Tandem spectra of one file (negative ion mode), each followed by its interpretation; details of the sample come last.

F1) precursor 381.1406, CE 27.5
{59.0139, 10} "C2H3O2-";
{61.9883, 2};
{67.0191, 2};
{68.9982, 4};
{69.0345, 2};
{71.0139, 13} "C3H3O2-";
{71.0503, 27} "C4H7O-";
{72.9932, 2};
{73.0295, 1};
{75.0087, 2};
{83.0140, 2};
{85.0296, 8} "C4H5O2-";
{87.0089, 3};
{89.0245, 5} "C3H5O3-";
{91.0401, 2};
{95.0138, 4};
{97.0297, 2};
{101.0244, 2};
{103.0403, 5} "C4H7O3-";
{111.0090, 1};
{113.0246, 8} "C5H5O3-";
{117.0559, 100} "C5H9O3-";
{118.0592, 4};
{119.0352, 2};
{131.0175, 5};
{133.0509, 3};
{135.0453, 10} "C8H7O2-";
{158.0610, 5};
{165.0193, 3};
{202.0507, 1};
{215.0022, 1};
{231.0501, 2};
{263.0773, 51} "C10H15O8-";
{264.0804, 3};
{301.0697, 2};
{381.1392, 25} "precursor"
Result: Ion formula probably C15H25O11-. (p = 0.61).

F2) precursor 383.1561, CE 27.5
{59.0138, 45} "C2H3O2-";
{71.0137, 2};
{71.0503, 11} "C4H7O-";
{73.0295, 2};
{85.0297, 1};
{89.0247, 1};
{101.0246, 1};
{103.0401, 7} "C4H7O3-";
{117.0558, 100} "C5H9O3-";
{118.0593, 4};
{223.0822, 2}
Result: Ion formula probably C15H27O11-. (p = 0.79).

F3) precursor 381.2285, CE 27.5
{71.0503, 13} "C4H7O-";
{73.0296, 1};
{78.9591, 15};
{79.0189, 1};
{95.0503, 12} "C6H7O-";
{97.0296, 9} "C5H5O2-";
{121.0297, 1};
{124.0166, 2};
{137.0608, 2};
{139.0402, 100} "C7H7O3-";
{140.0438, 4};
{141.1283, 2};
{151.0396, 2};
{152.0116, 1};
{165.0194, 1};
{165.0558, 2};
{261.2225, 1};
{319.2644, 2};
{337.2391, 3};
{338.2408, 1};
{363.2189, 3};
{381.2282, 85} "precursor"
Result: Likely formula C21H34O6 ([M-H]-, ion C21H33O6-). (p = 0.95).

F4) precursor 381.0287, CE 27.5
{59.0138, 1};
{65.0033, 6} "C4HO-";
{79.9573, 1};
{89.0033, 1};
{91.0190, 1};
{96.9603, 1};
{97.0296, 5} "C5H5O2-";
{117.0559, 4};
{121.0296, 2};
{134.0376, 1};
{135.0453, 100} "C8H7O2-";
{136.0485, 5};
{149.9956, 2};
{161.0244, 2};
{165.0194, 28} "C8H5O4-";
{166.0223, 1};
{183.0301, 2};
{185.0564, 1};
{215.0021, 12} "C8H7O5S-";
{301.0719, 27} "C16H13O6- (SO3 lost)";
{302.0746, 3};
{381.0286, 37} "precursor"
Result: Likely formula C16H14O9S ([M-H]-, ion C16H13O9S-). Class: Flavonoids. (p = 0.99).

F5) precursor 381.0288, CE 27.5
{65.0033, 5} "C4HO-";
{89.0032, 2};
{91.0191, 1};
{97.0296, 4} "C5H5O2-";
{121.0294, 3};
{135.0453, 100} "C8H7O2-";
{136.0486, 5};
{149.9961, 1};
{161.0243, 2};
{165.0194, 31} "C8H5O4-";
{166.0228, 1};
{183.0296, 2};
{215.0020, 13} "C8H7O5S-";
{301.0719, 27} "C16H13O6- (SO3 lost)";
{302.0752, 2};
{381.0286, 32} "precursor"
Result: Likely formula C16H14O9S ([M-H]-, ion C16H13O9S-). (p = 0.99).

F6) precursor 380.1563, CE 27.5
{59.0138, 21} "C2H3O2-";
{61.9883, 2};
{71.0139, 38} "C3H3O2-";
{71.0502, 7} "C4H7O-";
{72.9932, 2} "C2HO3-";
{73.0294, 3} "C3H5O2-";
{75.0089, 2};
{79.9573, 1};
{85.0297, 4} "C4H5O2-";
{87.0087, 2} "C3H3O3-";
{88.0406, 3} "C3H6NO2-";
{89.0245, 9} "C3H5O3-";
{99.0454, 3} "C5H7O2-";
{101.0245, 12} "C4H5O3-";
{103.0404, 4} "C4H7O3-";
{113.0247, 5} "C5H5O3-";
{117.0557, 7} "C5H9O3-";
{119.0352, 4} "C4H7O4-";
{120.9966, 12};
{125.0241, 2} "C6H5O3-";
{129.0559, 3} "C6H9O3-";
{131.0171, 5};
{133.0511, 2};
{135.0452, 10} "C8H7O2-";
{146.0824, 56} "C6H12NO3-";
{147.0865, 2};
{149.9960, 2};
{161.0455, 2};
{165.0193, 3} "C8H5O4-";
{168.0062, 4};
{200.0927, 2} "C9H14NO4-";
{249.0619, 2};
{301.0560, 10};
{308.1349, 7} "C12H22NO8- (C3H4O2 lost)";
{362.1449, 2};
{380.1568, 100} "precursor"
Result: The ion is C15H26NO10-. (p = 1.00).

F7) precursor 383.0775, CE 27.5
{59.0138, 2};
{61.9883, 17};
{68.9983, 1};
{78.9592, 3};
{85.0297, 2};
{87.0087, 1};
{113.0242, 2};
{121.0296, 100} "C7H5O2-";
{122.0332, 5};
{125.0247, 1};
{139.0399, 1};
{145.0293, 1};
{147.0455, 2};
{149.0240, 3};
{180.0587, 1};
{181.0662, 4};
{191.0351, 10} "C10H7O4-";
{225.0562, 8} "C14H9O3-";
{251.0723, 3};
{295.0614, 11} "C17H11O5- (C3H4O3 lost)";
{311.0927, 14} "C18H15O5- (C2O3 lost)";
{312.0968, 1};
{313.0722, 20} "C17H13O6- (C3H2O2 lost)";
{314.0759, 2};
{321.2433, 3};
{339.0504, 1};
{339.0878, 15} "C19H15O6- (CO2 lost)";
{340.0904, 2};
{355.0825, 1};
{365.2350, 4};
{383.0773, 30} "precursor"
Result: The ion is C20H15O8-. (p = 0.98).

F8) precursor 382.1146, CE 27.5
{59.0138, 13} "C2H3O2-";
{71.0138, 10} "C3H3O2-";
{72.9933, 1};
{73.0296, 2};
{75.0088, 20} "C2H3O3-";
{85.0295, 4};
{87.0087, 18} "C3H3O3-";
{89.0244, 6} "C3H5O3-";
{95.0141, 1};
{96.9605, 2};
{99.0088, 1};
{101.0245, 6} "C4H5O3-";
{103.0405, 1};
{113.0245, 3};
{115.0555, 7} "C9H7-";
{116.0507, 3};
{117.0556, 3};
{119.0350, 2};
{120.9967, 1};
{125.0245, 1};
{130.0662, 8} "C9H8N-";
{132.0457, 28} "C8H6NO-";
{133.0500, 4};
{144.0459, 2};
{157.0538, 1};
{158.0613, 100} "C10H8NO-";
{159.0647, 6};
{161.0248, 1};
{174.0558, 4};
{202.0511, 43} "C11H8NO3-";
{203.0549, 3};
{220.0616, 8} "C11H10NO4-";
{237.0615, 8} "C8H13O8-";
{249.0613, 13} "C9H13O8-";
{262.0722, 2};
{382.1138, 54} "precursor"
Result: Likely formula C17H21NO9 ([M-H]-, ion C17H20NO9-). (p = 1.00).
Chance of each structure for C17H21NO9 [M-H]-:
  O=C(O)C(Cc1c[nH]c2ccc(O)cc12)OC1OC(CO)C(O)C(O)C1O (in silico): 9%
  O=C(O)C(CC1C(=O)Nc2ccccc21)OC1OC(CO)C(O)C(O)C1O (in silico): 3%
  other: 88%

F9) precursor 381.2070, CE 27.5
{61.9883, 1};
{65.0033, 1} "C4HO-";
{78.9591, 1};
{79.0553, 1} "C6H7-";
{81.0347, 1} "C5H5O-";
{83.0139, 1} "C4H3O2-";
{107.0506, 1} "C7H7O-";
{109.0659, 1} "C7H9O-";
{121.0660, 1} "C8H9O-";
{123.0454, 1} "C7H7O2-";
{129.0709, 1} "C10H9-";
{131.0505, 2} "C9H7O-";
{145.0661, 1} "C10H9O-";
{147.0817, 1} "C10H11O-";
{151.0405, 2} "C8H7O3-";
{153.0559, 1} "C8H9O3-";
{163.0404, 1} "C9H7O3-";
{171.0817, 2} "C12H11O-";
{173.0608, 1} "C11H9O2-";
{178.0638, 1};
{189.0556, 1} "C11H9O3-";
{190.0271, 1};
{203.0356, 1} "C11H7O4-";
{205.0507, 1} "C11H9O4-";
{207.1397, 1} "C13H19O2-";
{215.0715, 1} "C13H11O3-";
{259.1707, 1} "C17H23O2-";
{295.2070, 1} "C21H27O- (C3H2O3 lost)";
{303.1609, 1} "C18H23O4- (C6H6 lost)";
{309.2228, 1} "C22H29O- (C2O3 lost)";
{319.2085, 1};
{337.2174, 11} "C23H29O2- (CO2 lost)";
{338.2209, 2};
{352.1674, 1};
{363.1968, 1} "C24H27O3- (H2O lost)";
{381.2072, 100} "precursor"
Result: The ion is C24H29O4-. (p = 0.99).

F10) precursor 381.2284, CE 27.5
{71.0502, 2};
{78.9591, 6};
{95.0502, 2};
{97.0296, 2};
{124.0167, 29} "C6H4O3-•";
{125.0242, 1};
{139.0402, 100} "C7H7O3-";
{140.0436, 5};
{152.0116, 4};
{179.0348, 2};
{381.2285, 44} "precursor"
Result: Likely formula C21H34O6 ([M-H]-, ion C21H33O6-). (p = 0.97).

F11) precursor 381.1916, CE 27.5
{55.0187, 1};
{57.0345, 2} "C3H5O-";
{58.0059, 2};
{59.0138, 19} "C2H3O2-";
{69.0347, 2} "C4H5O-";
{71.0138, 20} "C3H3O2-";
{72.9931, 1};
{73.0294, 7} "C3H5O2-";
{83.0138, 4} "C4H3O2-";
{85.0294, 9} "C4H5O2-";
{87.0088, 1} "C3H3O3-";
{89.0244, 10} "C3H5O3-";
{96.9601, 2};
{99.0088, 3} "C4H3O3-";
{101.0244, 19} "C4H5O3-";
{101.0608, 14} "C5H9O2-";
{111.0090, 1} "C5H3O3-";
{113.0245, 5} "C5H5O3-";
{115.0765, 4} "C6H11O2-";
{125.0246, 1};
{131.0351, 6} "C5H7O4-";
{131.0714, 1};
{135.0455, 2} "C8H7O2-";
{135.0667, 1} "C5H11O4-";
{137.0972, 3} "C9H13O-";
{149.0457, 2} "C5H9O5-";
{161.0457, 4} "C6H9O5-";
{233.0668, 1} "C9H13O7-";
{245.1923, 1};
{249.1342, 24} "C11H21O6-";
{250.1380, 2};
{273.1863, 1};
{279.1089, 2};
{337.2020, 35} "C19H29O5- (CO2 lost)";
{338.2060, 5};
{381.1915, 100} "precursor"
Result: Likely formula C20H30O7 ([M-H]-, ion C20H29O7-). (p = 0.95).

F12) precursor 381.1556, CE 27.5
{57.0346, 4} "C3H5O-";
{59.0138, 100} "C2H3O2-";
{71.0502, 6} "C4H7O-";
{78.9591, 52};
{79.0191, 5} "C5H3O-";
{85.0296, 86} "C4H5O2-";
{87.0090, 5} "C3H3O3-";
{95.0503, 14} "C6H7O-";
{99.0454, 10} "C5H7O2-";
{123.0453, 41} "C7H7O2-";
{124.0164, 3};
{124.0482, 3};
{125.0246, 21} "C6H5O3-";
{138.0326, 7};
{139.0404, 4} "C7H7O3-";
{141.0558, 7} "C7H9O3-";
{151.0038, 8};
{166.0273, 6};
{167.0348, 6} "C8H7O4-";
{217.1227, 3};
{221.1188, 4} "C13H17O3-";
{237.1134, 7} "C13H17O4-";
{259.1346, 17} "C16H19O3-";
{261.1131, 57} "C15H17O4-";
{262.1173, 7};
{277.1444, 9} "C16H21O4-";
{281.1395, 9} "C15H21O5-";
{300.9981, 3};
{303.1253, 4} "C17H19O5- (C2H6O3 lost)";
{319.1180, 3};
{319.1552, 38} "C18H23O5- (CH2O3 lost)";
{320.1584, 4};
{321.1345, 83} "C17H21O6- (C2H4O2 lost)";
{322.1397, 9};
{363.1455, 9} "C19H23O7- (H2O lost)";
{364.1529, 11} "C19H24O7-•"
Result: The ion is C19H25O8-. (p = 0.99).

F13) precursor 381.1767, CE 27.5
{55.0189, 5} "C3H3O-";
{57.0345, 4} "C3H5O-";
{58.0059, 3};
{59.0138, 42} "C2H3O2-";
{71.0139, 54} "C3H3O2-";
{72.9931, 3};
{73.0295, 29} "C3H5O2-";
{83.0139, 12} "C4H3O2-";
{85.0295, 32} "C4H5O2-";
{87.0089, 6} "C3H3O3-";
{89.0245, 13} "C3H5O3-";
{95.0141, 4} "C5H3O2-";
{96.9600, 5};
{97.0295, 3} "C5H5O2-";
{99.0089, 10} "C4H3O3-";
{101.0245, 63} "C4H5O3-";
{101.0609, 100} "C5H9O2-";
{102.0643, 3};
{113.0246, 23} "C5H5O3-";
{115.0766, 46};
{125.0244, 4} "C6H5O3-";
{131.0350, 3};
{135.0452, 6};
{135.0665, 10};
{139.0401, 7} "C7H7O3-";
{143.0349, 3} "C6H7O4-";
{143.0711, 5};
{161.0457, 18} "C6H9O5-";
{203.0927, 3};
{215.0011, 4};
{249.1345, 90} "C11H21O6-";
{250.1381, 6};
{279.1083, 9};
{300.9998, 4};
{301.0708, 5};
{381.1766, 70} "precursor"
Result: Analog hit: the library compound | CCCOC1OC(CO)C(O)C(O)C1OC1OCC(O)C(O)C1O | [M-H]- | delta +28.0313 | +C2H4. That gives C16H30O10 ([M-H]-). The formula is firmer than the structure. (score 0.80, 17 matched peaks).

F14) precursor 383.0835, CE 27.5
{59.0138, 2};
{71.0137, 2};
{74.9912, 1};
{85.0296, 8} "C4H5O2-";
{87.0088, 2};
{93.0346, 3};
{96.9602, 2};
{108.0218, 6};
{109.0297, 1};
{111.0086, 1};
{117.0559, 2};
{120.9961, 1};
{125.0249, 1};
{127.0405, 2};
{137.0249, 1};
{143.0347, 1};
{152.0117, 4};
{153.0195, 2};
{173.0453, 1};
{191.0562, 100} "C7H11O6-";
{192.0595, 4};
{285.0615, 7} "C12H13O8- (CH6O5 lost)";
{378.3155, 1}
Result: Ion formula probably C13H19O13-. (p = 0.65).

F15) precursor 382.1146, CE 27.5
{57.0345, 1};
{59.0139, 12} "C2H3O2-";
{71.0139, 9} "C3H3O2-";
{73.0296, 2};
{75.0088, 19} "C2H3O3-";
{85.0296, 3};
{87.0089, 17} "C3H3O3-";
{89.0246, 6} "C3H5O3-";
{95.0140, 1};
{101.0246, 4} "C4H5O3-";
{113.0248, 2};
{115.0556, 6} "C9H7-";
{116.0507, 3};
{117.0197, 1};
{119.0351, 2};
{130.0664, 8} "C9H8N-";
{132.0457, 29} "C8H6NO-";
{133.0493, 2};
{144.0457, 2};
{146.0615, 1};
{157.0534, 1};
{158.0612, 100} "C10H8NO-";
{159.0647, 7};
{174.0559, 3};
{176.0718, 1};
{202.0511, 48} "C11H8NO3-";
{203.0551, 4};
{203.1084, 2};
{220.0615, 9} "C11H10NO4-";
{221.1189, 1};
{237.0616, 7} "C8H13O8-";
{249.0618, 12} "C9H13O8-";
{262.0719, 1};
{382.1145, 59} "precursor"
Result: Likely formula C17H21NO9 ([M-H]-, ion C17H20NO9-). (p = 1.00).
Chance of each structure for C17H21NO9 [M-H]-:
  O=C(O)C(Cc1c[nH]c2ccc(O)cc12)OC1OC(CO)C(O)C(O)C1O (in silico): 9%
  O=C(O)C(CC1C(=O)Nc2ccccc21)OC1OC(CO)C(O)C(O)C1O (in silico): 3%
  other: 88%

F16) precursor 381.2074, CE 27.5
{61.9883, 1};
{63.0240, 1};
{65.0034, 1};
{69.9343, 1};
{83.0138, 1};
{95.0139, 1};
{107.0139, 1};
{124.0168, 1};
{125.0244, 1};
{151.0038, 3};
{152.0114, 1};
{161.0247, 3} "C9H5O3-";
{175.0402, 1};
{176.0111, 1};
{177.0192, 2};
{189.0196, 5};
{190.0273, 34} "C10H6O4-•";
{191.0309, 3};
{203.0352, 41} "C11H7O4-";
{204.0415, 5};
{215.0710, 2};
{217.0503, 2} "C12H9O4-";
{231.0664, 5} "C13H11O4-";
{232.0731, 3};
{245.0822, 1};
{273.1130, 1};
{285.1096, 1};
{309.1130, 1};
{312.1367, 2};
{323.1300, 1};
{325.1458, 1};
{337.2169, 1};
{381.2072, 100} "precursor"
Result: Ion formula probably C24H29O4-. (p = 0.70).

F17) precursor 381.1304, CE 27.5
{59.0140, 5} "C2H3O2-";
{69.9623, 3};
{71.0138, 4} "C3H3O2-";
{89.0247, 3};
{92.0504, 3};
{116.0506, 4};
{117.0555, 7} "C5H9O3-";
{131.0172, 3};
{131.0375, 4};
{132.0455, 9} "C8H6NO-";
{135.0454, 5} "C8H7O2-";
{144.0454, 8} "C9H6NO-";
{156.0694, 6};
{157.0774, 7} "C10H9N2-";
{158.0609, 3};
{160.0405, 11} "C9H6NO2-";
{167.0617, 10} "C11H7N2-";
{169.0772, 4} "C11H9N2-";
{171.0927, 10} "C11H11N2-";
{173.0719, 10} "C10H9N2O-";
{181.0771, 60} "C12H9N2-";
{182.0802, 4};
{187.0880, 4};
{197.0719, 5} "C12H9N2O-";
{199.0878, 34} "C12H11N2O-";
{200.0905, 3};
{201.0659, 5};
{217.0984, 4} "C12H13N2O2-";
{226.0513, 4};
{243.0774, 28} "C13H11N2O3-";
{261.0879, 100} "C13H13N2O4-";
{262.0917, 8};
{263.0770, 4};
{273.0887, 3};
{363.1199, 3};
{381.1315, 20} "precursor"
Result: Likely formula C17H22N2O8 ([M-H]-, ion C17H21N2O8-). (p = 0.93).
Chance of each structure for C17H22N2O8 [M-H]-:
  NC(Cc1c(C2(O)OC(CO)C(O)C(O)C2O)[nH]c2ccccc12)C(=O)O: 16%
  other: 84%

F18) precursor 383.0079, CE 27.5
{57.0346, 9} "C3H5O-";
{65.0032, 2};
{83.0139, 6} "C4H3O2-";
{107.0137, 2};
{109.0294, 4};
{123.0453, 4} "C7H7O2-";
{125.0245, 100} "C6H5O3-";
{126.0276, 3};
{137.0244, 4} "C7H5O3-";
{139.0401, 2};
{149.0244, 6} "C8H5O3-";
{150.0326, 2};
{151.0038, 14};
{151.0401, 11} "C8H7O3-";
{152.0115, 7};
{153.0195, 11} "C7H5O4-";
{174.0324, 3};
{175.0402, 20} "C10H7O3-";
{177.0193, 22} "C9H5O4-";
{178.9990, 10};
{181.0142, 3};
{188.0480, 2};
{189.0553, 4} "C11H9O3-";
{199.0397, 9} "C12H7O3-";
{201.0191, 2};
{217.0506, 10} "C12H9O4-";
{230.9965, 12} "C8H7O6S-";
{241.0506, 7} "C14H9O4-";
{257.0454, 2};
{259.0609, 4} "C14H11O5-";
{275.0550, 7};
{285.0405, 65} "C15H9O6- (H2O4S lost)";
{286.0441, 7};
{303.0513, 46} "C15H11O7- (SO3 lost)";
{304.0536, 5};
{383.0078, 81} "precursor"
Result: Likely formula C15H12O10S ([M-H]-, ion C15H11O10S-). Class: Flavonoids. (p = 0.99).

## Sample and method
Source given for the study: Syzygium hancei
Mass spectrometer: Q Exactive
Data set: Reference metabolome of Syzygium hancei, several tissues, redundant spectra removed
